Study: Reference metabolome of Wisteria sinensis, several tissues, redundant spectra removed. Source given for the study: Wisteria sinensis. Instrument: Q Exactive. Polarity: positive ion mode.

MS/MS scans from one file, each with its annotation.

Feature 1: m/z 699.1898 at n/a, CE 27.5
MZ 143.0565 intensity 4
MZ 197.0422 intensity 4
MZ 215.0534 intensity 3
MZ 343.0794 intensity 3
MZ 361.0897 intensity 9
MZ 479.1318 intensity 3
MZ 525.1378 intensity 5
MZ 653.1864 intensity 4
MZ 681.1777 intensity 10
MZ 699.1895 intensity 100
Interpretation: Composition C32H36NaO16+; not identified further. Confidence 0.98.
Assigned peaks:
- 197.0422 C7H10NaO5+
- 215.0534 C7H12NaO6+
- 343.0794 C16H16NaO7+
- 361.0897 C16H18NaO8+
- 479.1318 C24H24NaO9+
- 525.1378 C25H26NaO11+
- 653.1864 C31H34NaO14+ loss of CH2O2
- 681.1777 C32H34NaO15+ loss of H2O
- 699.1895 C32H36NaO16+ precursor

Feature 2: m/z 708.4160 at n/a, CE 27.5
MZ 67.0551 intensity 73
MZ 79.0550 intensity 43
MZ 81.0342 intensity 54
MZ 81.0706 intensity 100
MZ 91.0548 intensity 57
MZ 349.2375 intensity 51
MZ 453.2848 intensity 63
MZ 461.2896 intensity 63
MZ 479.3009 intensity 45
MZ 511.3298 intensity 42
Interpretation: Composition C34H62NO14+; not identified further. Confidence 0.93.
Assigned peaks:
- 67.0551 C5H7+
- 79.0550 C6H7+
- 81.0342 C5H5O+
- 81.0706 C6H9+
- 91.0548 C7H7+
- 349.2375 C21H33O4+
- 453.2848 C25H41O7+
- 511.3298 C31H45NO5+•

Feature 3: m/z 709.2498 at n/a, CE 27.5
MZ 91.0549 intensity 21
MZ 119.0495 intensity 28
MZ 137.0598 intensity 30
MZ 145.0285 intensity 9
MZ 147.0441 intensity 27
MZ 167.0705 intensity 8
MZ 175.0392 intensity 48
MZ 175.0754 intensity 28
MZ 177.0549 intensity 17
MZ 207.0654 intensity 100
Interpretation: Composition C37H41O14+; not identified further. Confidence 0.96.
Assigned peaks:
- 91.0549 C7H7+
- 119.0495 C8H7O+
- 137.0598 C8H9O2+
- 145.0285 C9H5O2+
- 147.0441 C9H7O2+
- 167.0705 C9H11O3+
- 175.0392 C10H7O3+
- 175.0754 C11H11O2+
- 177.0549 C10H9O3+
- 207.0654 C11H11O4+

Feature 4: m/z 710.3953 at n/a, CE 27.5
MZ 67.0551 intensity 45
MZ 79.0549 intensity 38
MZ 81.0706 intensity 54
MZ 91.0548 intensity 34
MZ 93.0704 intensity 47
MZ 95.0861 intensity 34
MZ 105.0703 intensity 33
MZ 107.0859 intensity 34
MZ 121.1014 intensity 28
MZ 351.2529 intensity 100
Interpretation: Ion C33H60NO15+, likely [M+NH4]+ of C33H56O15; structure open. Confidence 0.92.
Assigned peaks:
- 67.0551 C5H7+
- 79.0549 C6H7+
- 81.0706 C6H9+
- 91.0548 C7H7+
- 93.0704 C7H9+
- 95.0861 C7H11+
- 105.0703 C8H9+
- 107.0859 C8H11+
- 121.1014 C9H13+
- 351.2529 C21H35O4+

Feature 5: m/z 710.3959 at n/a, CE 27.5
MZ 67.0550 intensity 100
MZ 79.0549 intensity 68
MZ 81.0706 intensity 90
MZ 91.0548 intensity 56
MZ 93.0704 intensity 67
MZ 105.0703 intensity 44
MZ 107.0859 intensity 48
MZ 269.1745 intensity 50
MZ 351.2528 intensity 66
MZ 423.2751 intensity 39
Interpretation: Ion C33H60NO15+, likely [M+NH4]+ of C33H56O15; structure open. Confidence 0.91.
Assigned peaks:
- 67.0550 C5H7+
- 79.0549 C6H7+
- 81.0706 C6H9+
- 91.0548 C7H7+
- 93.0704 C7H9+
- 105.0703 C8H9+
- 107.0859 C8H11+
- 269.1745 C15H25O4+
- 351.2528 C21H35O4+
- 423.2751 C24H39O6+

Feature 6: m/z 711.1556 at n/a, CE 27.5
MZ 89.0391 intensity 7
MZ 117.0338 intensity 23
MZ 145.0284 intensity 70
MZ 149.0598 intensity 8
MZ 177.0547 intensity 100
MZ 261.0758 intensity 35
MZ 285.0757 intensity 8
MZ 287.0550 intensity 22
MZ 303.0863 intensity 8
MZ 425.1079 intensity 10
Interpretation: Ion C34H31O17+, likely [M+H]+ of C34H30O17; structure open. Confidence 0.99.
Assigned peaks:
- 89.0391 C7H5+
- 117.0338 C8H5O+
- 145.0284 C9H5O2+
- 149.0598 C9H9O2+
- 177.0547 C10H9O3+
- 261.0758 C14H13O5+
- 285.0757 C16H13O5+
- 287.0550 C15H11O6+
- 303.0863 C16H15O6+
- 425.1079 C19H21O11+
Chance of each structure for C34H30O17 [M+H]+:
- COc1cc(C=CC(=O)OC2C(Oc3c(-c4ccc(O)cc4)oc4cc(O)cc(O)c4c3=O)OC(COC(=O)CC(=O)O)C(O)C2O)ccc1O (in silico) 15%
- not listed 85%

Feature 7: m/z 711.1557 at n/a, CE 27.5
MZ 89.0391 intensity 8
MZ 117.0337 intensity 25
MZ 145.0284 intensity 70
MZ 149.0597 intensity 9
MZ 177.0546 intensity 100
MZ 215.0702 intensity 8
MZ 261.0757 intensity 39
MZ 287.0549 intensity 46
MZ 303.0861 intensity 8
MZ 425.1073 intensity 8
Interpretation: Ion C34H31O17+, likely [M+H]+ of C34H30O17; structure open. Confidence 0.99.
Assigned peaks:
- 89.0391 C7H5+
- 117.0337 C8H5O+
- 145.0284 C9H5O2+
- 149.0597 C9H9O2+
- 177.0546 C10H9O3+
- 215.0702 C13H11O3+
- 261.0757 C14H13O5+
- 287.0549 C15H11O6+
- 303.0861 C16H15O6+
- 425.1073 C19H21O11+
Chance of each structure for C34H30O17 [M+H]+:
- COc1cc(C=CC(=O)OC2C(Oc3c(-c4ccc(O)cc4)oc4cc(O)cc(O)c4c3=O)OC(COC(=O)CC(=O)O)C(O)C2O)ccc1O (in silico) 15%
- not listed 85%

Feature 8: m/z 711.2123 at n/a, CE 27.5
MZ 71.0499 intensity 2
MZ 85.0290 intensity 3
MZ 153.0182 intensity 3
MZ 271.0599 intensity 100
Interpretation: Composition C32H39O18+; not identified further. Confidence 1.00.
Assigned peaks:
- 271.0599 C15H11O5+

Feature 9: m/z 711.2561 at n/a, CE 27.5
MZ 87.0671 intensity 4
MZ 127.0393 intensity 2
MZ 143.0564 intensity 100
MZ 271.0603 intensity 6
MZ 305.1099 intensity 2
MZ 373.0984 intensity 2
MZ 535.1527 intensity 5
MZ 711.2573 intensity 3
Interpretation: Formula only (level 4): C27H42N4O18, [M+H]+.
Assigned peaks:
- 143.0564 C4H7N4O2+
- 271.0603 C15H11O5+
- 711.2573 C27H43N4O18+ precursor

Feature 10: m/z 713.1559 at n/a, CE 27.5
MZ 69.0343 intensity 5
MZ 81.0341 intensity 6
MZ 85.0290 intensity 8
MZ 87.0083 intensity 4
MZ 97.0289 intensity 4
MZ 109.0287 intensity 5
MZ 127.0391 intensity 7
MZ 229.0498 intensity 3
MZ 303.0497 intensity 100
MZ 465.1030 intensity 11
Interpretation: Ion C30H33O20+, likely [M+H]+ of C30H32O20; structure open. Likely class: Flavonoids. Confidence 0.99.
Assigned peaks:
- 69.0343 C4H5O+
- 81.0341 C5H5O+
- 85.0290 C4H5O2+
- 109.0287 C6H5O2+
- 127.0391 C6H7O3+
- 303.0497 C15H11O7+
- 465.1030 C21H21O12+
Chance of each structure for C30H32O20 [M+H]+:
- O=C(O)CC(=O)OCC1OC(Oc2c(-c3ccc(OC4OC(CO)C(O)C(O)C4O)c(O)c3)oc3cc(O)cc(O)c3c2=O)C(O)C(O)C1O 13%
- O=C(O)CC(=O)OCC1OC(OCC2OC(Oc3c(-c4ccc(O)c(O)c4)oc4cc(O)cc(O)c4c3=O)C(O)C(O)C2O)C(O)C(O)C1O (in silico) 11%
- O=C(O)CC(=O)OCC1OC(Oc2c(-c3ccc(O)c(OC4OC(CO)C(O)C(O)C4O)c3)oc3cc(O)cc(O)c3c2=O)C(O)C(O)C1O (in silico) 3%
- not listed 73%

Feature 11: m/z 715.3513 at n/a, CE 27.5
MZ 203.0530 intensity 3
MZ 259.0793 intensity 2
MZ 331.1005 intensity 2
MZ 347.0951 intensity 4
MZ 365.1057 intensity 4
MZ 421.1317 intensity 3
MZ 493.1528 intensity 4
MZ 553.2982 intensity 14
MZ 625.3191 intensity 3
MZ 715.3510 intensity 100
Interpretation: Ion C33H56NaO15+, likely [M+Na]+ of C33H56O15; structure open. Confidence 0.92.
Assigned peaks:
- 203.0530 C6H12NaO6+
- 259.0793 C9H16NaO7+
- 331.1005 C12H20NaO9+
- 347.0951 C12H20NaO10+
- 365.1057 C12H22NaO11+
- 421.1317 C15H26NaO12+
- 493.1528 C18H30NaO14+
- 553.2982 C27H46NaO10+
- 625.3191 C30H50NaO12+ loss of C3H6O3
- 715.3510 C33H56NaO15+ precursor

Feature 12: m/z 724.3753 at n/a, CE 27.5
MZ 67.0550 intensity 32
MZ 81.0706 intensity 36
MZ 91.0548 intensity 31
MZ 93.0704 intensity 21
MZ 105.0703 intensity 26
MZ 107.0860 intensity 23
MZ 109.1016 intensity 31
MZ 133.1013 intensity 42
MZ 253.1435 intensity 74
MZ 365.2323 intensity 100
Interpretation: Ion C33H58NO16+, likely [M+NH4]+ of C33H54O16; structure open. Confidence 0.96.
Assigned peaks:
- 67.0550 C5H7+
- 81.0706 C6H9+
- 91.0548 C7H7+
- 93.0704 C7H9+
- 105.0703 C8H9+
- 107.0860 C8H11+
- 109.1016 C8H13+
- 133.1013 C10H13+
- 253.1435 C14H21O4+
- 365.2323 C21H33O5+
